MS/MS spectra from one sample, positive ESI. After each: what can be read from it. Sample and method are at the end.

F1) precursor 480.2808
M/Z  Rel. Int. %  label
81.0702  12.2  C6H9+
87.0442  4.4  C4H7O2+
89.0599  9.6  C4H9O2+
95.0856  3.2
99.0442  100.0  C5H7O2+
99.0806  13.8  C6H11O+
107.0856  3.5
143.1070  6.3  C8H15O2+
187.1332  5.2  C10H19O3+
215.1275  8.8  C11H19O4+
259.1544  13.0  C13H23O5+
357.1936  8.1
445.2275  4.6
462.2851  3.7
What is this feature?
Likely formula C22H38O10 ([M+NH4]+, ion C22H42NO10+). Retention time: 501 s.

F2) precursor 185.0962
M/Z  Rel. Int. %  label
81.0701  2.1
84.9599  4.5
114.9564  1.4
115.0543  3.1  C9H7+ loss of C4H6O
117.9798  1.8
128.0621  4.4
129.0700  62.5  C10H9+ loss of C3H4O
141.0700  50.4  C11H9+ loss of C2H4O
142.0779  3.3
143.0857  31.6  C11H11+ loss of C2H2O
157.0652  2.6  C11H9O+ loss of C2H4
157.1014  24.3  C12H13+ loss of CO
167.0857  29.0  C13H11+ loss of H2O
185.0962  100.0  C13H13O+ (precursor)
What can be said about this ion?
Composition C13H13O+; not identified further. Retention time: 493 s.

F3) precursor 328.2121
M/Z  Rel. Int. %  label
89.0598  21.1
91.0543  5.5  C7H7+
117.0700  79.4  C9H9+
117.0910  7.3  C6H13O2+
131.0858  3.3
135.1017  100.0  C6H15O3+
159.0806  48.1  C11H11O+
177.0912  45.2  C11H13O2+
311.1493  3.1
Annotation?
Composition C17H30NO5+; not identified further. Retention time: 490 s.

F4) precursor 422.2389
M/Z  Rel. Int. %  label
83.0493  2.8
101.0598  5.0  C5H9O2+
111.0441  13.8  C6H7O2+
115.0754  2.5
129.0547  6.6  C6H9O3+
143.0704  4.6  C7H11O3+
147.0652  2.5
155.0704  33.6  C8H11O3+
161.0810  3.6
173.0810  38.5  C8H13O4+
187.0966  100.0  C9H15O4+
215.1278  2.2
245.1385  24.9  C12H21O5+
Which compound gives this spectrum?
Likely formula C19H32O9 ([M+NH4]+, ion C19H36NO9+). Retention time: 472 s.

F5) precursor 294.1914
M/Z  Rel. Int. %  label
83.0493  8.4  C5H7O+
97.0649  7.5  C6H9O+
111.0441  63.5  C6H7O2+
115.0754  49.9  C6H11O2+
117.0911  3.4
129.0547  25.9  C6H9O3+
143.0704  84.9  C7H11O3+
161.0810  100.0  C7H13O4+
175.0967  3.5
205.1071  2.0
215.1280  5.8  C11H19O4+ loss of C2H9NO2
Which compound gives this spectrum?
Likely formula C13H24O6 ([M+NH4]+, ion C13H28NO6+). Retention time: 489 s.

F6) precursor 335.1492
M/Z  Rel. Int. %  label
91.0391  6.0  C3H7O3+
129.0699  2.7
143.0857  100.0  C11H11+
171.1170  14.9  C13H15+
189.0912  11.8  C12H13O2+
199.1118  7.5  C14H15O+
211.1121  3.5
217.1227  4.4  C14H17O2+
221.0966  2.8
225.0915  3.0
239.1069  7.3  C16H15O2+ loss of C2H8O4
261.1125  16.1  C15H17O4+ loss of C3H6O2
267.1017  4.9  C17H15O3+ loss of CH8O3
285.1127  3.5
Identity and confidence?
Best ion formula, uncertain: C18H23O6+. Retention time: 469 s.

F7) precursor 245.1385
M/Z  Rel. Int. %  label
83.0494  22.3  C5H7O+
97.0650  14.4  C6H9O+
111.0442  93.2  C6H7O2+
115.0755  100.0  C6H11O2+
129.0548  48.1  C6H9O3+
129.0693  11.1  C10H9+
141.0700  9.2  C11H9+
143.0704  45.4  C7H11O3+
143.0856  18.2  C11H11+
157.1014  15.8
161.0811  38.1  C7H13O4+ loss of C5H8O
167.0857  21.2
185.0963  81.1
227.1069  11.5
What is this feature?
Composition C12H21O5+; not identified further. Retention time: 489 s.

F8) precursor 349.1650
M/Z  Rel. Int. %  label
119.0492  8.2  C8H7O+
192.1384  27.2
196.0885  8.1
207.1175  14.6  C16H15+
217.1025  16.3
235.1122  61.3  C17H15O+
245.0961  8.1  C18H13O+
253.1227  19.7  C17H17O2+ loss of C2H8O4
263.1071  100.0  C18H15O2+ loss of CH10O4
281.1176  54.0  C18H17O3+ loss of CH8O3
285.1852  8.3
313.1441  66.6  C19H21O4+ loss of 2 H2O
331.1913  13.4
349.1637  13.2  C19H25O6+ (precursor)
Annotation?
Likely formula C19H24O6 ([M+H]+, ion C19H25O6+). Retention time: 494 s.

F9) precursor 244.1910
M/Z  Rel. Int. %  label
81.0701  7.2  C6H9+
83.0857  8.2  C6H11+
93.0699  7.7  C7H9+
95.0856  4.2  C7H11+
107.0856  6.2  C8H11+
121.1012  4.9  C9H13+
149.1326  30.6  C11H17+ loss of C2H9NO3
159.1170  6.6  C12H15+ loss of CH11NO3
166.1591  24.4  C11H20N+ loss of C2H6O3
167.1431  14.7  C11H19O+ loss of C2H7NO2
177.1274  4.5  C12H17O+ loss of CH9NO2
184.1697  5.6  C11H22NO+ loss of C2H4O2
194.1540  12.6  C12H20NO+ loss of CH6O2
212.1646  100.0  C12H22NO2+ loss of CH4O
Best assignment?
Likely formula C13H25NO3 ([M+H]+, ion C13H26NO3+). Class: Fatty Acyls. Retention time: 502 s.

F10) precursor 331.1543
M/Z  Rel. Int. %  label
193.1013  6.6  C15H13+
195.0806  7.5  C14H11O+
196.0884  7.7
207.1171  13.2  C16H15+
217.1017  18.5  C17H13+
219.1174  7.6  C17H15+
221.0967  7.3  C16H13O+
235.1121  63.0  C17H15O+ loss of C2H8O4
245.0964  9.4  C18H13O+ loss of CH10O4
253.1225  13.7  C17H17O2+ loss of C2H6O3
263.1070  100.0  C18H15O2+ loss of CH8O3
281.1176  48.8  C18H17O3+ loss of CH6O2
295.2274  6.6
313.1441  56.6  C19H21O4+ loss of H2O
What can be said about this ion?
Composition C19H23O5+; not identified further. Retention time: 495 s.

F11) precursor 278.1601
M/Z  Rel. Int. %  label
83.0494  8.6  C5H7O+
97.0649  6.3  C6H9O+
101.0599  100.0  C5H9O2+
111.0442  58.5  C6H7O2+
115.0755  33.9  C6H11O2+
129.0548  28.7  C6H9O3+
137.0598  10.0  C8H9O2+
143.0704  47.2  C7H11O3+
155.0706  10.5
161.0811  48.7  C7H13O4+
197.0811  8.1  C10H13O4+ loss of C2H11NO2
201.1179  14.8
229.1105  44.4
247.1178  26.1  C11H19O6+ loss of CH5N
What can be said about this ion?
Likely formula C12H20O6 ([M+NH4]+, ion C12H24NO6+). Retention time: 470 s.
Possible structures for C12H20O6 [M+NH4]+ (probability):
O=C(O)CCCCCC(=O)OCCCCC(=O)O (in silico) (10%)
6-(5-carboxypentoxy)-6-oxohexanoic acid, O=C(O)CCCCCOC(=O)CCCCC(=O)O (5%)
not listed (85%)

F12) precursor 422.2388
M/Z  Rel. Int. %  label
83.0494  6.2  C5H7O+
101.0598  7.0  C5H9O2+
111.0442  42.7  C6H7O2+
115.0755  7.6  C6H11O2+
129.0547  15.5  C6H9O3+
143.0705  11.9  C7H11O3+
148.1122  10.6
161.0812  7.3  C7H13O4+
169.0863  9.0  C9H13O3+
173.0810  3.4
187.0967  15.4  C9H15O4+
201.1123  100.0  C10H17O4+
245.1387  55.6  C12H21O5+
387.2042  17.2
Annotation?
Likely formula C19H32O9 ([M+NH4]+, ion C19H36NO9+). Retention time: 495 s.

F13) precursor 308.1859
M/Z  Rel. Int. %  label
101.0599  100.0  C5H9O2+
154.1227  5.2  C9H16NO+
167.0858  6.2  C13H11+
185.0964  20.3
201.1119  8.0  C10H17O4+
203.1069  10.3  C13H15O2+
217.1227  14.3  C14H17O2+ loss of C3H9NO2
231.1022  9.2  C14H15O3+ loss of C3H11NO
245.1538  8.6  C16H21O2+ loss of CH5NO2
249.1121  5.3  C14H17O4+ loss of C3H9N
263.1291  5.3
273.1491  10.5  C17H21O3+ loss of H2O + NH3
290.1841  5.2
291.1589  18.7  C17H23O4+ loss of NH3
Identity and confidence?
Likely formula C17H22O4 ([M+NH4]+, ion C17H26NO4+). Retention time: 490 s.

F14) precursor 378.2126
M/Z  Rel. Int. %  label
83.0493  9.5  C5H7O+
97.0649  4.6  C6H9O+
101.0598  11.8  C5H9O2+
111.0441  79.9  C6H7O2+
115.0754  24.6  C6H11O2+
129.0547  30.6  C6H9O3+
143.0704  88.3  C7H11O3+
147.0652  5.3  C6H11O4+
161.0810  46.1  C7H13O4+
183.1017  15.9  C10H15O3+
201.1122  35.1  C10H17O4+
215.1280  100.0  C11H19O4+
233.1385  3.3
361.1870  5.6  C17H29O8+ loss of NH3
Which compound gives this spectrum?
Likely formula C17H28O8 ([M+NH4]+, ion C17H32NO8+). Class: Carboxylic acids and derivatives. Retention time: 486 s.
Possible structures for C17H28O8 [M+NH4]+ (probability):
COC(=O)CCCCC(=O)OCCCCOC(=O)CCCCC(=O)O (in silico) (7%)
O=C(O)CCCCCC(=O)OCCCCOC(=O)CCCCC(=O)O (in silico) (4%)
not listed (89%)

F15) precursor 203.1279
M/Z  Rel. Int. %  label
83.0858  100.0  C6H11+
93.0700  5.9  C7H9+
95.0856  5.1  C7H11+
111.0806  80.9  C7H11O+ loss of C3H8O3
121.0649  5.4  C8H9O+ loss of C2H10O3
125.0962  6.7  C8H13O+ loss of C2H6O3
129.0700  4.6
129.0911  7.3  C7H13O2+ loss of C3H6O2
139.0755  44.6  C8H11O2+ loss of C2H8O2
143.0856  12.8
143.1068  17.0  C8H15O2+ loss of C2H4O2
157.0863  42.4  C8H13O3+ loss of C2H6O
171.1017  8.4  C9H15O3+ loss of CH4O
189.1123  75.4  C9H17O4+ loss of CH2
What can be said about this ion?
Likely formula C10H18O4 ([M+H]+, ion C10H19O4+). Class: Fatty Acyls. Retention time: 503 s.
Possible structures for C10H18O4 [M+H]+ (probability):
8-ethoxy-8-oxooctanoic acid, CCOC(=O)CCCCCCC(=O)O (18%)
Dimethyl suberate, COC(=O)CCCCCCC(=O)OC (13%)
Sebacic acid, O=C(O)CCCCCCCCC(=O)O (9%)
COC(=O)CCCCCCCC(=O)O (8%)
not listed (52%)

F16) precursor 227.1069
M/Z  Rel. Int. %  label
95.0856  4.2  C7H11+
100.1122  14.2
107.0856  4.4  C8H11+
121.1013  4.8
129.0700  11.0  C10H9+ loss of C5H6O2
143.0857  6.1  C11H11+ loss of C4H4O2
166.0778  3.7
167.0853  4.3  C13H11+ loss of C2H4O2
171.0806  6.5  C12H11O+ loss of C3H4O
181.1013  18.7  C14H13+ loss of CH2O2
185.0963  5.0  C13H13O+ loss of C2H2O
199.1119  100.0  C14H15O+ loss of CO
209.0968  8.9  C15H13O+ loss of H2O
227.1073  33.3  C15H15O2+ (precursor)
Best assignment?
Composition C15H15O2+; not identified further. Retention time: 471 s.

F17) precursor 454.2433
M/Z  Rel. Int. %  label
100.0758  100.0
107.0856  7.0  C8H11+
117.0912  9.0  C6H13O2+
131.1068  21.6  C7H15O2+
135.1015  11.0  C6H15O3+
155.0858  9.7  C12H11+
192.1384  8.4  C12H18NO+
239.1072  10.4  C16H15O2+
267.1017  12.1
285.1127  9.6
329.1384  8.2
373.2033  9.6
401.1960  10.3  C23H29O6+ loss of 2 H2O + NH3
419.2109  20.1
What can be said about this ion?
Composition C23H36NO8+; not identified further. Retention time: 476 s.

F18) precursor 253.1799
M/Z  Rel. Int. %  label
85.0650  88.2  C5H9O+
107.0856  43.0  C8H11+
113.0598  34.5  C6H9O2+
119.0857  43.6  C9H11+
133.1013  44.5  C10H13+
147.1170  34.7  C11H15+
157.1014  40.6  C12H13+ loss of C3H12O3
159.1170  100.0  C12H15+ loss of C3H10O3
173.1327  75.4  C13H17+ loss of C2H8O3
197.0810  30.8
199.1482  50.3  C15H19+ loss of 3 H2O
207.1381  57.0  C13H19O2+ loss of C2H6O
217.1590  47.7  C15H21O+ loss of 2 H2O
235.1695  37.4  C15H23O2+ loss of H2O
What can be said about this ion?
Likely formula C15H24O3 ([M+H]+, ion C15H25O3+). Retention time: 486 s.

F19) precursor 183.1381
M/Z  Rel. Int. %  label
81.0701  4.9  C6H9+
91.0543  7.0  C7H7+ loss of C4H12O2
93.0700  100.0  C7H9+ loss of C4H10O2
95.0856  4.2  C7H11+ loss of C4H8O2
105.0700  8.2  C8H9+ loss of C3H10O2
107.0856  5.6  C8H11+ loss of C3H8O2
109.1012  3.6
113.9638  4.3
123.1169  6.5  C9H15+ loss of C2H4O2
125.0962  74.4  C8H13O+ loss of C3H6O
133.1013  58.5  C10H13+ loss of CH6O2
151.1119  21.4  C10H15O+ loss of CH4O
165.1276  3.0
183.1382  4.5  C11H19O2+ (precursor)
What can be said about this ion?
Composition C11H19O2+; not identified further. Retention time: 499 s.

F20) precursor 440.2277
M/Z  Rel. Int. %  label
89.0598  23.1  C4H9O2+
133.1012  24.8  C10H13+
238.1803  21.9  C14H24NO2+
311.1285  29.3  C19H19O4+
323.1281  34.2  C20H19O4+
327.1604  34.4  C20H23O4+
345.1709  20.3  C20H25O5+ loss of C2H9NO3
355.1540  56.0  C21H23O5+ loss of CH11NO3
373.1662  21.1  C21H25O6+ loss of CH9NO2
387.1761  19.8
391.1754  22.7  C21H27O7+ loss of CH7NO
405.1892  30.3
423.2058  18.4
440.2272  100.0  C22H34NO8+ (precursor)
Identity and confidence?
Composition C22H34NO8+; not identified further. Retention time: 482 s.

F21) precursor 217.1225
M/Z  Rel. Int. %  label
115.0542  2.4
128.0621  4.9
129.0699  37.8  C10H9+ loss of C4H8O2
141.0699  30.8  C11H9+ loss of C3H8O2
143.0856  100.0  C11H11+ loss of C3H6O2
157.1013  28.5  C12H13+ loss of C2H4O2
167.0856  47.2  C13H11+ loss of CH6O2
185.0961  69.5  C13H13O+ loss of CH4O
What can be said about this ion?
Composition C14H17O2+; not identified further. Retention time: 490 s.

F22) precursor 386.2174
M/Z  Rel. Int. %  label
133.1011  14.2  C10H13+
203.1069  22.4  C13H15O2+
206.1541  63.1  C13H20NO+
224.1648  100.0  C13H22NO2+
235.1320  15.1
273.1487  15.9  C17H21O3+
291.1595  15.2  C17H23O4+ loss of C2H9NO3
305.1751  15.2  C18H25O4+ loss of CH7NO3
309.1701  15.5  C17H25O5+ loss of C2H7NO2
319.1545  20.2  C18H23O5+ loss of CH9NO2
333.1695  16.8  C19H25O5+ loss of 2 H2O + NH3
337.1280  18.4
337.1652  21.2  C18H25O6+ loss of CH7NO
351.1806  28.3  C19H27O6+ loss of H2O + NH3
What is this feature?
Composition C19H32NO7+; not identified further. Retention time: 483 s.

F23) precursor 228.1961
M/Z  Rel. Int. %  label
81.0701  41.7  C6H9+
83.0857  35.1  C6H11+
93.0700  14.0  C7H9+
95.0856  100.0  C7H11+
97.1013  27.8  C7H13+
109.1013  66.3  C8H13+
111.0806  11.1  C7H11O+
119.0856  21.0  C9H11+
133.1013  24.7  C10H13+ loss of C3H13NO2
147.1170  13.3  C11H15+ loss of C2H11NO2
151.1482  12.3  C11H19+ loss of C2H7NO2
175.1483  80.4  C13H19+ loss of 2 H2O + NH3
193.1588  31.9  C13H21O+ loss of H2O + NH3
228.1958  14.1  C13H26NO2+ (precursor)
Identity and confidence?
Composition C13H26NO2+; not identified further. Class: Fatty Acyls. Retention time: 502 s.

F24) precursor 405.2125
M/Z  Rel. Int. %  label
81.0702  3.6
83.0493  7.8  C5H7O+
101.0597  6.5  C5H9O2+
111.0441  19.8  C6H7O2+
115.0754  3.6
129.0547  9.8  C6H9O3+
133.1012  3.6
143.0704  5.4  C7H11O3+
155.0704  47.3  C8H11O3+
161.0811  4.5  C7H13O4+
173.0811  43.9  C8H13O4+
187.0966  100.0  C9H15O4+
245.1381  20.7  C12H21O5+
387.1729  4.5
What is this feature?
Likely formula C19H32O9 ([M+H]+, ion C19H33O9+). Retention time: 474 s.

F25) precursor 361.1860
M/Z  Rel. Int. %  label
83.0494  15.5  C5H7O+
97.0649  8.9  C6H9O+
101.0598  18.3  C5H9O2+
111.0442  100.0  C6H7O2+
115.0755  39.4  C6H11O2+
129.0547  56.6  C6H9O3+
143.0705  79.1  C7H11O3+
147.0653  16.1  C6H11O4+
161.0811  82.7  C7H13O4+
183.1019  18.7  C10H15O3+
201.1122  32.3  C10H17O4+
215.1281  94.5  C11H19O4+
227.1177  3.4
301.1525  3.2
What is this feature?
Composition C17H29O8+; not identified further. Retention time: 487 s.

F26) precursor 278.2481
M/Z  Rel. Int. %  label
162.1041  2.0
163.1119  4.5  C11H15O+
233.1903  100.0  C16H25O+ loss of C2H7N
278.2492  51.8  C18H32NO+ (precursor)
What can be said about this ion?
Composition C18H32NO+; not identified further. Class: Benzene and substituted derivatives. Retention time: 494 s.

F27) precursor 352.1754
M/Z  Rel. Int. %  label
112.1122  13.0
143.0857  16.2  C11H11+
197.0964  11.1
211.1120  13.8  C15H15O+
221.0964  14.6  C16H13O+
225.0914  8.1  C15H13O2+
239.1069  76.7  C16H15O2+
249.0912  17.9  C17H13O2+
257.1174  23.8  C16H17O3+ loss of C2H9NO3
267.1018  100.0  C17H15O3+ loss of CH11NO3
285.1124  53.9  C17H17O4+ loss of CH9NO2
317.1383  13.4  C18H21O5+ loss of H2O + NH3
317.1753  13.6
335.1858  12.3
Which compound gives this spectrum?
Likely formula C18H22O6 ([M+NH4]+, ion C18H26NO6+). Retention time: 476 s.

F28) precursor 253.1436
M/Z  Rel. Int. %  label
81.0701  7.2  C6H9+
107.0856  7.1  C8H11+
109.0650  10.7  C7H9O+
127.0755  11.8  C7H11O2+
133.1013  8.2  C10H13+
151.0757  12.0  C9H11O2+
169.0862  10.3  C9H13O3+ loss of C5H8O
179.0705  21.7  C10H11O3+ loss of C4H10O
193.1226  10.1  C12H17O2+ loss of C2H4O2
197.0810  57.1  C10H13O4+ loss of C4H8
206.1179  7.4
207.1383  82.0  C13H19O2+ loss of CH2O2
235.1330  12.4  C14H19O3+ loss of H2O
253.1436  100.0  C14H21O4+ (precursor)
Identity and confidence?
Likely formula C14H20O4 ([M+H]+, ion C14H21O4+). Retention time: 499 s.

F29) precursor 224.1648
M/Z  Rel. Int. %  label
110.0602  1.8
136.0757  2.1
138.0914  4.1  C8H12NO+ loss of C5H10O
150.0916  2.7
152.1072  4.1  C9H14NO+ loss of C4H8O
163.0994  3.5
164.1071  23.3  C10H14NO+ loss of C3H8O
178.1228  5.3  C11H16NO+ loss of C2H6O
180.1384  1.5
206.1542  73.1  C13H20NO+ loss of H2O
224.1647  100.0  C13H22NO2+ (precursor)
Best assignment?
Likely formula C13H21NO2 ([M+H]+, ion C13H22NO2+). Retention time: 502 s.

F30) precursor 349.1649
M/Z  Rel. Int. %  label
193.1014  24.7
207.1174  12.7  C16H15+
209.0962  17.6
221.0965  39.9  C16H13O+
235.1121  36.5  C17H15O+
237.0913  100.0  C16H13O2+
239.1070  20.6  C16H15O2+
253.1226  29.6  C17H17O2+ loss of C2H8O4
263.1069  59.6  C18H15O2+ loss of CH10O4
281.1175  78.8  C18H17O3+ loss of CH8O3
295.1336  18.2  C19H19O3+ loss of 3 H2O
313.1440  67.2  C19H21O4+ loss of 2 H2O
331.1914  10.3
349.1637  11.1  C19H25O6+ (precursor)
Identity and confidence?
Likely formula C19H24O6 ([M+H]+, ion C19H25O6+). Retention time: 468 s.

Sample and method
Source given for the study: environmental samples
Instrument: Q Exactive
Study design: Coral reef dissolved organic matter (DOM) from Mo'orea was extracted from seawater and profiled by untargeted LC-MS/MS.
Material: seawater DOM (PPL extract)
Setting: coral reef, Mo'orea
Method: Q Exactive LC-MS/MS, PPL extract
Title: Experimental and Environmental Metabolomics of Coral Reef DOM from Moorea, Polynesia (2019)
